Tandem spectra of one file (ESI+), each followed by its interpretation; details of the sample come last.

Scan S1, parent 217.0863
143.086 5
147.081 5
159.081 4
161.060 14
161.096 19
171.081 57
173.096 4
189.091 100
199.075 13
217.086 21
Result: The ion is C13H13O3+. Retention 5.6 min.
Annotated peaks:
217.086: C13H13O3+ (precursor)
199.075: C13H11O2+ (loss of H2O)
189.091: C12H13O2+ (loss of CO)
173.096: C12H13O+ (loss of CO2)
171.081: C12H11O+ (loss of CH2O2)
161.096: C11H13O+ (loss of C2O2)
161.060: C10H9O2+ (loss of C3H4O)
159.081: C11H11O+ (loss of C2H2O2)
147.081: C10H11O+ (loss of C3H2O2)
143.086: C11H11+ (loss of C2H2O3)

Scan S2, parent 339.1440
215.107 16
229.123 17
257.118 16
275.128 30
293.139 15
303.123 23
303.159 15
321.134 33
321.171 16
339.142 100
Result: Likely formula C17H22O7 ([M+H]+, ion C17H23O7+). Retention 5.1 min.
Annotated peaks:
339.142: C17H23O7+ (precursor)
321.134: C17H21O6+ (loss of H2O)
303.123: C17H19O5+ (loss of 2 H2O)
293.139: C16H21O5+ (loss of CH2O2)
275.128: C16H19O4+ (loss of CH2O2 + H2O)
257.118: C16H17O3+ (loss of CH6O4)
229.123: C15H17O2+ (loss of C2H6O5)
215.107: C14H15O2+ (loss of C3H8O5)

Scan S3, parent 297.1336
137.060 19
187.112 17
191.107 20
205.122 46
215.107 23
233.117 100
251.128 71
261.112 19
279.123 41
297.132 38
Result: Likely formula C15H20O6 ([M+H]+, ion C15H21O6+). Retention 5.3 min.
Annotated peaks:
297.132: C15H21O6+ (precursor)
279.123: C15H19O5+ (loss of H2O)
261.112: C15H17O4+ (loss of 2 H2O)
251.128: C14H19O4+ (loss of CH2O2)
233.117: C14H17O3+ (loss of CH2O2 + H2O)
215.107: C14H15O2+ (loss of CH6O4)
205.122: C13H17O2+ (loss of C2H4O4)
191.107: C12H15O2+ (loss of C3H6O4)
187.112: C13H15O+ (loss of C2H6O5)
137.060: C8H9O2+ (loss of C7H12O4)

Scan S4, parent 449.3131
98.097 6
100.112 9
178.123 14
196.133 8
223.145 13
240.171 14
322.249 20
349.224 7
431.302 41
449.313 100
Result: The ion is C24H41N4O4+. Retention 4.9 min.
Annotated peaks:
449.313: C24H41N4O4+ (precursor)
431.302: C24H39N4O3+ (loss of H2O)
349.224: C18H29N4O3+ (loss of C6H12O)
322.249: C18H32N3O2+ (loss of C6H9NO2)
240.171: C12H22N3O2+
223.145: C12H19N2O2+
196.133: C11H18NO2+
178.123: C11H16NO+
100.112: C6H14N+
98.097: C6H12N+

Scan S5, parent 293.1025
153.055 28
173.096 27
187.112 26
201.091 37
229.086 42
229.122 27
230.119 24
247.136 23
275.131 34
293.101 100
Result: Likely formula C15H16O6 ([M+H]+, ion C15H17O6+). Retention 5.0 min.
Annotated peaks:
293.101: C15H17O6+ (precursor)
229.086: C14H13O3+ (loss of CH2O2 + H2O)
201.091: C13H13O2+ (loss of C2H4O4)
187.112: C13H15O+ (loss of C2H2O5)
173.096: C12H13O+ (loss of C3H4O5)
153.055: C8H9O3+ (loss of C7H8O3)

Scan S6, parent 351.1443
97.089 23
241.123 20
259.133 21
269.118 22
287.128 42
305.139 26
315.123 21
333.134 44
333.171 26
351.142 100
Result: The ion is C18H23O7+. Retention 5.2 min.
Annotated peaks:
351.142: C18H23O7+ (precursor)
333.134: C18H21O6+ (loss of H2O)
315.123: C18H19O5+ (loss of 2 H2O)
305.139: C17H21O5+ (loss of CH2O2)
287.128: C17H19O4+ (loss of CH2O2 + H2O)
269.118: C17H17O3+ (loss of CH6O4)
259.133: C16H19O3+ (loss of C2H4O4)
241.123: C16H17O2+ (loss of C2H6O5)

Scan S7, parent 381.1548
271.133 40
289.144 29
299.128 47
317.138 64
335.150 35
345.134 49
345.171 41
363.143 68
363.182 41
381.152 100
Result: No annotation. Retention 5.3 min.

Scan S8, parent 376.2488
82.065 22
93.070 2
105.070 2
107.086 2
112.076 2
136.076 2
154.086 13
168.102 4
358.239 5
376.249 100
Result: The ion is C22H34NO4+. Retention 5.7 min.
Annotated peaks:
376.249: C22H34NO4+ (precursor)
358.239: C22H32NO3+ (loss of H2O)
168.102: C9H14NO2+
154.086: C8H12NO2+
136.076: C8H10NO+
112.076: C6H10NO+
107.086: C8H11+
105.070: C8H9+
93.070: C7H9+
82.065: C5H8N+

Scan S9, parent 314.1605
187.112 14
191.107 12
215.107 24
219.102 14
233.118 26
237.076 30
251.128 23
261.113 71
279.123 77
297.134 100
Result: Likely formula C15H20O6 ([M+NH4]+, ion C15H24NO6+). Retention 5.2 min.
Annotated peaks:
297.134: C15H21O6+ (loss of NH3)
279.123: C15H19O5+ (loss of H2O + NH3)
261.113: C15H17O4+ (loss of 2 H2O + NH3)
251.128: C14H19O4+ (loss of CH5NO2)
237.076: C12H13O5+ (loss of C3H11NO)
233.118: C14H17O3+ (loss of CH7NO3)
219.102: C13H15O3+ (loss of C2H9NO3)
215.107: C14H15O2+ (loss of CH9NO4)
191.107: C12H15O2+ (loss of C3H9NO4)
187.112: C13H15O+ (loss of C2H9NO5)

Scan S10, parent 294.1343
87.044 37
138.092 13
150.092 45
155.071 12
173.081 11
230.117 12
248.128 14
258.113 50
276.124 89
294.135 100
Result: Likely formula C15H19NO5 ([M+H]+, ion C15H20NO5+). Retention 5.0 min.
Annotated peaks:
294.135: C15H20NO5+ (precursor)
276.124: C15H18NO4+ (loss of H2O)
258.113: C15H16NO3+ (loss of 2 H2O)
248.128: C14H18NO3+ (loss of CH2O2)
230.117: C14H16NO2+ (loss of CH2O2 + H2O)
173.081: C8H13O4+ (loss of C7H7NO)
155.071: C8H11O3+ (loss of C7H9NO2)
150.092: C9H12NO+ (loss of C6H8O4)
138.092: C8H12NO+ (loss of C7H8O4)
87.044: C4H7O2+

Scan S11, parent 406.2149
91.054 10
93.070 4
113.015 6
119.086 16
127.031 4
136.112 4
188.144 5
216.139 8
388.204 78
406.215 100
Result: Likely formula C23H32ClNO3 ([M+H]+, ion C23H33ClNO3+). Retention 5.5 min.
Candidates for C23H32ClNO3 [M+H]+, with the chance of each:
halichlorine, CC1C=CC(O)C=C(Cl)CCOC(=O)C2=CCC3CCCC4(CCCC14)N3C2 (19%)
other (81%)
Annotated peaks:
406.215: C23H33ClNO3+ (precursor)
388.204: C23H31ClNO2+ (loss of H2O)
216.139: C14H18NO+ (loss of C9H15ClO2)
188.144: C13H18N+
136.112: C9H14N+
127.031: C7H8Cl+
119.086: C9H11+
113.015: C6H6Cl+
93.070: C7H9+
91.054: C7H7+

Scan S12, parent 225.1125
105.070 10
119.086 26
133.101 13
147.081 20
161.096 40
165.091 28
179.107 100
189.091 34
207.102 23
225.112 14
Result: The ion is C12H17O4+. Retention 5.6 min.
Annotated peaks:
225.112: C12H17O4+ (precursor)
207.102: C12H15O3+ (loss of H2O)
189.091: C12H13O2+ (loss of 2 H2O)
179.107: C11H15O2+ (loss of CH2O2)
165.091: C10H13O2+ (loss of C2H4O2)
161.096: C11H13O+ (loss of CH2O2 + H2O)
147.081: C10H11O+ (loss of C2H6O3)
133.101: C10H13+ (loss of C2H4O4)
119.086: C9H11+ (loss of C3H6O4)
105.070: C8H9+ (loss of C4H8O4)

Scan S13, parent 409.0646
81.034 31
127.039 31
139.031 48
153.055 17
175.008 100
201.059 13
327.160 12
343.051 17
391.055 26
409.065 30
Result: Precursor ion composition C14H11F2N8O3S+; no structure assigned. Retention 5.3 min.
Annotated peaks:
409.065: C14H11F2N8O3S+ (precursor)
391.055: C14H9F2N8O2S+ (loss of H2O)
201.059: C7H7F2N4O+

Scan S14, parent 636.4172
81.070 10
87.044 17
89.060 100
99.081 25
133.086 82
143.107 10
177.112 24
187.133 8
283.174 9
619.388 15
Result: Likely formula C28H58O14 ([M+NH4]+, ion C28H62NO14+). Retention 5.5 min.
Annotated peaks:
187.133: C10H19O3+
177.112: C8H17O4+
143.107: C8H15O2+
133.086: C6H13O3+
99.081: C6H11O+
89.060: C4H9O2+
87.044: C4H7O2+
81.070: C6H9+

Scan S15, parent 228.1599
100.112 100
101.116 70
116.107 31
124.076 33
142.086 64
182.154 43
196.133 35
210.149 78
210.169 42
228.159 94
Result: The ion is C12H22NO3+. Retention 4.9 min.
Candidates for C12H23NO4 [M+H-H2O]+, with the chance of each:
6-(6-hydroxyhexylamino)-6-oxohexanoic acid, O=C(O)CCCCC(=O)NCCCCCCO (10%)
6-[(5-hydroxy-4-methylpentyl)amino]-6-oxohexanoic acid, CC(CO)CCCNC(=O)CCCCC(=O)O (3%)
other (87%)
Annotated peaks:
228.159: C12H22NO3+ (precursor)
210.149: C12H20NO2+ (loss of H2O)
196.133: C11H18NO2+ (loss of CH4O)
182.154: C11H20NO+ (loss of CH2O2)
142.086: C7H12NO2+ (loss of C5H10O)
124.076: C7H10NO+ (loss of C5H12O2)
116.107: C6H14NO+ (loss of C6H8O2)
100.112: C6H14N+ (loss of C6H8O3)

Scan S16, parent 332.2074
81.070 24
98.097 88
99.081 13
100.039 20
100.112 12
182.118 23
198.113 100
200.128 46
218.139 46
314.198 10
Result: Best ion formula, uncertain: C16H30NO6+. Retention 5.2 min.
Annotated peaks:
218.139: C10H20NO4+ (loss of C6H10O2)
200.128: C10H18NO3+ (loss of C6H12O3)
198.113: C10H16NO3+ (loss of C6H14O3)
182.118: C10H16NO2+ (loss of C6H14O4)
100.112: C6H14N+
100.039: C4H6NO2+
99.081: C6H11O+
98.097: C6H12N+
81.070: C6H9+

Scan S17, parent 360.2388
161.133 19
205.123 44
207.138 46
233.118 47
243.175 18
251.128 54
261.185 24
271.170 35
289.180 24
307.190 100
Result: Likely formula C18H30O6 ([M+NH4]+, ion C18H34NO6+). Retention 5.3 min.
Annotated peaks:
307.190: C18H27O4+ (loss of 2 H2O + NH3)
289.180: C18H25O3+ (loss of H9NO3)
271.170: C18H23O2+ (loss of H11NO4)
261.185: C17H25O2+ (loss of CH9NO4)
243.175: C17H23O+ (loss of CH11NO5)
161.133: C12H17+ (loss of C6H17NO6)

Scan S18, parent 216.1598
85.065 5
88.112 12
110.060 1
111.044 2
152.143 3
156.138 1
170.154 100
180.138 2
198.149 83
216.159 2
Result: Likely formula C11H21NO3 ([M+H]+, ion C11H22NO3+). Retention 5.7 min.
Candidates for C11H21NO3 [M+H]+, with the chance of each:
6-oxo-6-(pentylamino)hexanoic acid, CCCCCNC(=O)CCCCC(=O)O (39%)
6-(3-methylbutylamino)-6-oxohexanoic acid, CC(C)CCNC(=O)CCCCC(=O)O (19%)
6-(2-methylbutylamino)-6-oxohexanoic acid, CCC(C)CNC(=O)CCCCC(=O)O (9%)
other (33%)
Annotated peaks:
216.159: C11H22NO3+ (precursor)
198.149: C11H20NO2+ (loss of H2O)
170.154: C10H20NO+ (loss of CH2O2)
88.112: C5H14N+ (loss of C6H8O3)
85.065: C5H9O+ (loss of C6H13NO2)

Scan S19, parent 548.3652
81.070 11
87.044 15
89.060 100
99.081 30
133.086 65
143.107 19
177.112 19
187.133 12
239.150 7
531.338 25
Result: Likely formula C24H50O12 ([M+NH4]+, ion C24H54NO12+). Retention 5.3 min.
Annotated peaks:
531.338: C24H51O12+ (loss of NH3)
239.150: C10H23O6+
187.133: C10H19O3+
177.112: C8H17O4+
143.107: C8H15O2+
133.086: C6H13O3+
99.081: C6H11O+
89.060: C4H9O2+
87.044: C4H7O2+
81.070: C6H9+

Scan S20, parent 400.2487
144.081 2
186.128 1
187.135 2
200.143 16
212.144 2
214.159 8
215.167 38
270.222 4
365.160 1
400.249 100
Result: Best ion formula, uncertain: C24H34NO4+. Retention 5.7 min.
Annotated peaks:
400.249: C24H34NO4+ (precursor)
270.222: C19H28N+ (loss of C5H6O4)
215.167: C15H21N+•
214.159: C15H20N+ (loss of C9H14O4)
212.144: C15H18N+ (loss of C9H16O4)
200.143: C14H18N+
144.081: C10H10N+

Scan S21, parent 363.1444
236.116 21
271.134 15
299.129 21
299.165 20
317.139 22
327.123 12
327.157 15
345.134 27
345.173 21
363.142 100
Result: The ion is C19H23O7+. Retention 5.3 min.
Annotated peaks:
363.142: C19H23O7+ (precursor)
345.134: C19H21O6+ (loss of H2O)
327.123: C19H19O5+ (loss of 2 H2O)
317.139: C18H21O5+ (loss of CH2O2)
299.129: C18H19O4+ (loss of CH2O2 + H2O)
271.134: C17H19O3+ (loss of C2H4O4)

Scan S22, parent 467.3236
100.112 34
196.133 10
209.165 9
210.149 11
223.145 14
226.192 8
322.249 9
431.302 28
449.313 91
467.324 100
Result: The ion is C24H43N4O5+. Retention 5.1 min.
Annotated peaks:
467.324: C24H43N4O5+ (precursor)
449.313: C24H41N4O4+ (loss of H2O)
431.302: C24H39N4O3+ (loss of 2 H2O)
322.249: C18H32N3O2+ (loss of C6H11NO3)
226.192: C12H24N3O+
223.145: C12H19N2O2+
210.149: C12H20NO2+
209.165: C12H21N2O+
196.133: C11H18NO2+
100.112: C6H14N+

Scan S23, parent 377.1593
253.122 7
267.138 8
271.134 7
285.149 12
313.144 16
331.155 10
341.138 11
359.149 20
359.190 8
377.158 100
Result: The ion is C20H25O7+. Retention 5.6 min.
Annotated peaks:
377.158: C20H25O7+ (precursor)
359.149: C20H23O6+ (loss of H2O)
341.138: C20H21O5+ (loss of 2 H2O)
331.155: C19H23O5+ (loss of CH2O2)
313.144: C19H21O4+ (loss of CH2O2 + H2O)
285.149: C18H21O3+ (loss of C2H4O4)
271.134: C17H19O3+ (loss of C3H6O4)
267.138: C18H19O2+ (loss of C2H6O5)
253.122: C17H17O2+ (loss of C3H8O5)

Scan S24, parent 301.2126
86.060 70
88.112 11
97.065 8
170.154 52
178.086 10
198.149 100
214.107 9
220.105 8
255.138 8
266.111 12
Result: Likely formula C15H28N2O4 ([M+H]+, ion C15H29N2O4+). Class: Carboxylic acids and derivatives. Retention 5.4 min.
Candidates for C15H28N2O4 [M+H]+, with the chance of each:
CCCCCNC(=O)CCCCC(=O)NCCCC(=O)O (in silico) (13%)
other (87%)
Annotated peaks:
214.107: C10H16NO4+ (loss of C5H13N)
198.149: C11H20NO2+ (loss of C4H9NO2)
170.154: C10H20NO+ (loss of C5H9NO3)
97.065: C6H9O+
88.112: C5H14N+
86.060: C4H8NO+

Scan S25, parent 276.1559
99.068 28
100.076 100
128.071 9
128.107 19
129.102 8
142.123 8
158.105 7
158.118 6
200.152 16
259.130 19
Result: Likely formula C11H21N3O5 ([M+H]+, ion C11H22N3O5+). Retention 4.9 min.
Annotated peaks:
259.130: C11H19N2O5+ (loss of NH3)
158.118: C8H16NO2+ (loss of C3H6N2O3)
142.123: C8H16NO+ (loss of C3H6N2O4)
129.102: C6H13N2O+ (loss of C5H9NO4)
128.107: C7H14NO+ (loss of C4H8N2O4)
128.071: C6H10NO2+ (loss of C5H12N2O3)
100.076: C5H10NO+ (loss of C6H12N2O4)

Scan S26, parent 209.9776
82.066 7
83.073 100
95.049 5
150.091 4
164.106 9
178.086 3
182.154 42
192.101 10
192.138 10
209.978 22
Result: Unknown. Retention 5.7 min.

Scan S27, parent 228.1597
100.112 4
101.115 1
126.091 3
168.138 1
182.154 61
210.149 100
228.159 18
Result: Likely formula C12H21NO3 ([M+H]+, ion C12H22NO3+). Retention 5.6 min.
Annotated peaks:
228.159: C12H22NO3+ (precursor)
210.149: C12H20NO2+ (loss of H2O)
182.154: C11H20NO+ (loss of CH2O2)
100.112: C6H14N+ (loss of C6H8O3)

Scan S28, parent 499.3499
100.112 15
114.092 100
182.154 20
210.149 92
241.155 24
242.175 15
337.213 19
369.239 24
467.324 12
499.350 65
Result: Likely formula C25H46N4O6 ([M+H]+, ion C25H47N4O6+). Retention 5.2 min.
Annotated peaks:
499.350: C25H47N4O6+ (precursor)
467.324: C24H43N4O5+ (loss of CH4O)
369.239: C19H33N2O5+ (loss of C6H14N2O)
337.213: C18H29N2O4+ (loss of C7H18N2O2)
242.175: C13H24NO3+
241.155: C12H21N2O3+
210.149: C12H20NO2+
182.154: C11H20NO+
114.092: C6H12NO+
100.112: C6H14N+

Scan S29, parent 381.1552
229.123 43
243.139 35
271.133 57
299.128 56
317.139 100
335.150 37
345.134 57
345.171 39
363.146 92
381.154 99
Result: The ion is C19H25O8+. Retention 4.8 min.
Annotated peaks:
381.154: C19H25O8+ (precursor)
363.146: C19H23O7+ (loss of H2O)
345.134: C19H21O6+ (loss of 2 H2O)
335.150: C18H23O6+ (loss of CH2O2)
317.139: C18H21O5+ (loss of CH2O2 + H2O)
299.128: C18H19O4+ (loss of CH6O4)
271.133: C17H19O3+ (loss of C2H6O5)
243.139: C16H19O2+ (loss of C3H6O6)
229.123: C15H17O2+ (loss of C4H8O6)

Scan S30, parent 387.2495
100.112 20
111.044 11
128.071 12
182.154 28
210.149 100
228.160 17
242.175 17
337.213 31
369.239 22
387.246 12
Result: Likely formula C19H34N2O6 ([M+H]+, ion C19H35N2O6+). Retention 5.4 min.
Annotated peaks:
387.246: C19H35N2O6+ (precursor)
369.239: C19H33N2O5+ (loss of H2O)
337.213: C18H29N2O4+ (loss of CH6O2)
242.175: C13H24NO3+ (loss of C6H11NO3)
228.160: C12H22NO3+ (loss of C7H13NO3)
210.149: C12H20NO2+ (loss of C7H15NO4)
182.154: C11H20NO+
128.071: C6H10NO2+
111.044: C6H7O2+
100.112: C6H14N+

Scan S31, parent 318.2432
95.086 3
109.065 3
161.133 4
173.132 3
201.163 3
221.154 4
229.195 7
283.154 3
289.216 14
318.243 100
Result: Likely formula C20H31NO2 ([M+H]+, ion C20H32NO2+). Retention 5.4 min.
Annotated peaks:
318.243: C20H32NO2+ (precursor)
289.216: C19H29O2+ (loss of CH3N)
229.195: C17H25+ (loss of C3H7NO2)
221.154: C14H21O2+ (loss of C6H11N)
201.163: C15H21+ (loss of C5H11NO2)
173.132: C13H17+ (loss of C7H15NO2)
161.133: C12H17+ (loss of C8H15NO2)
109.065: C7H9O+
95.086: C7H11+

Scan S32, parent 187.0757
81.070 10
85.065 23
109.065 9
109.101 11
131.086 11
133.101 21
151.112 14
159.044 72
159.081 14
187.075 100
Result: The ion is C12H11O2+. Retention 5.1 min.
Annotated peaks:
187.075: C12H11O2+ (precursor)
159.081: C11H11O+ (loss of CO)
159.044: C10H7O2+ (loss of C2H4)
131.086: C10H11+ (loss of C2O2)

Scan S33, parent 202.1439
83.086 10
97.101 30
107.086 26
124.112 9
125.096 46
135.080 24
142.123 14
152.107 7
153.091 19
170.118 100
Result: Likely formula C10H19NO3 ([M+H]+, ion C10H20NO3+). Retention 5.6 min.
Candidates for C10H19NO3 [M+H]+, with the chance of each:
methyl 9-amino-9-oxononanoate, COC(=O)CCCCCCCC(N)=O (42%)
10-amino-10-oxodecanoic acid, NC(=O)CCCCCCCCC(=O)O (3%)
8-amino-3,6-dimethyl-8-oxooctanoic acid, CC(CCC(C)CC(=O)O)CC(N)=O (3%)
other (52%)
Annotated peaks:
170.118: C9H16NO2+ (loss of CH4O)
153.091: C9H13O2+ (loss of CH7NO)
152.107: C9H14NO+ (loss of CH6O2)
142.123: C8H16NO+ (loss of C2H4O2)
135.080: C9H11O+ (loss of CH9NO2)
125.096: C8H13O+ (loss of C2H7NO2)
124.112: C8H14N+ (loss of C2H6O3)
107.086: C8H11+ (loss of C2H9NO3)
97.101: C7H13+ (loss of C3H7NO3)
83.086: C6H11+ (loss of C4H9NO3)

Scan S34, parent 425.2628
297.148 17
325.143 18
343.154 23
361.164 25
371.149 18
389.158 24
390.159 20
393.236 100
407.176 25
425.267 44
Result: Likely formula C10H19NO3 ([2M+Na]+, ion C20H38N2NaO6+). Class: Fatty Acyls. This ion alone may not settle the call. Retention 5.6 min.
Annotated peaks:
425.267: C20H38N2NaO6+ (precursor)
393.236: C19H34N2NaO5+ (loss of CH4O)

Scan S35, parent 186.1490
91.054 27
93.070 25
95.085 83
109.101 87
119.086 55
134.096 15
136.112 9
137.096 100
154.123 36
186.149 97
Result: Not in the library, but it fragments like gabapentin (NCC1(CC(=O)O)CCCCC1) offset by +14.0157 = +CH2. Ion C10H20NO2+, neutral C10H19NO2. The scaffold is a hypothesis. Retention 5.8 min.
Annotated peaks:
186.149: C10H20NO2+ (precursor)
154.123: C9H16NO+ (loss of CH4O)
137.096: C9H13O+ (loss of CH7NO)
136.112: C9H14N+ (loss of CH6O2)
119.086: C9H11+ (loss of CH9NO2)
109.101: C8H13+ (loss of C2H7NO2)
95.085: C7H11+ (loss of C3H9NO2)
93.070: C7H9+ (loss of C3H11NO2)
91.054: C7H7+ (loss of C3H13NO2)

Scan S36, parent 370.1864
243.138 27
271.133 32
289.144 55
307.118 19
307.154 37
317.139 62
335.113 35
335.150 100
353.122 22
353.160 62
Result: Likely formula C18H24O7 ([M+NH4]+, ion C18H28NO7+). Retention 5.3 min.
Annotated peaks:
353.160: C18H25O7+ (loss of NH3)
335.150: C18H23O6+ (loss of H2O + NH3)
317.139: C18H21O5+ (loss of 2 H2O + NH3)
307.154: C17H23O5+ (loss of CH5NO2)
307.118: C16H19O6+ (loss of C2H9NO)
289.144: C17H21O4+ (loss of CH7NO3)
271.133: C17H19O3+ (loss of CH9NO4)
243.138: C16H19O2+ (loss of C2H9NO5)

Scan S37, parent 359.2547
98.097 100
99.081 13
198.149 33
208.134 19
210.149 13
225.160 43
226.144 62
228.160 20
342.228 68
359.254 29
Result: Likely formula C18H34N2O5 ([M+H]+, ion C18H35N2O5+). Retention 5.1 min.
Annotated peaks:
359.254: C18H35N2O5+ (precursor)
342.228: C18H32NO5+ (loss of NH3)
228.160: C12H22NO3+ (loss of C6H13NO2)
226.144: C12H20NO3+ (loss of C6H15NO2)
225.160: C12H21N2O2+ (loss of C6H14O3)
210.149: C12H20NO2+ (loss of C6H15NO3)
198.149: C11H20NO2+ (loss of C7H15NO3)
99.081: C6H11O+
98.097: C6H12N+

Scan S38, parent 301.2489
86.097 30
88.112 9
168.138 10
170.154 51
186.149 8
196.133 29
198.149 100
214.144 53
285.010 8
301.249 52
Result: Likely formula C16H32N2O3 ([M+H]+, ion C16H33N2O3+). Retention 5.6 min.
Candidates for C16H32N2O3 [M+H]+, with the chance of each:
CCCCCNC(=O)CCCCC(=O)NCCCCCO (in silico) (18%)
other (82%)
Annotated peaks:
301.249: C16H33N2O3+ (precursor)
214.144: C11H20NO3+ (loss of C5H13N)
198.149: C11H20NO2+ (loss of C5H13NO)
186.149: C10H20NO2+ (loss of C6H13NO)
170.154: C10H20NO+ (loss of C6H13NO2)
168.138: C10H18NO+ (loss of C6H15NO2)
88.112: C5H14N+
86.097: C5H12N+

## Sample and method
Source given for the study: environmental samples
Acquired on: Q Exactive
Preparation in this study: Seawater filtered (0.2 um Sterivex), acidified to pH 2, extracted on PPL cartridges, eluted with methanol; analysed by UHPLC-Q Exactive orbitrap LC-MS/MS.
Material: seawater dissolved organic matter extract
Setting: dark incubation experiment
Extract: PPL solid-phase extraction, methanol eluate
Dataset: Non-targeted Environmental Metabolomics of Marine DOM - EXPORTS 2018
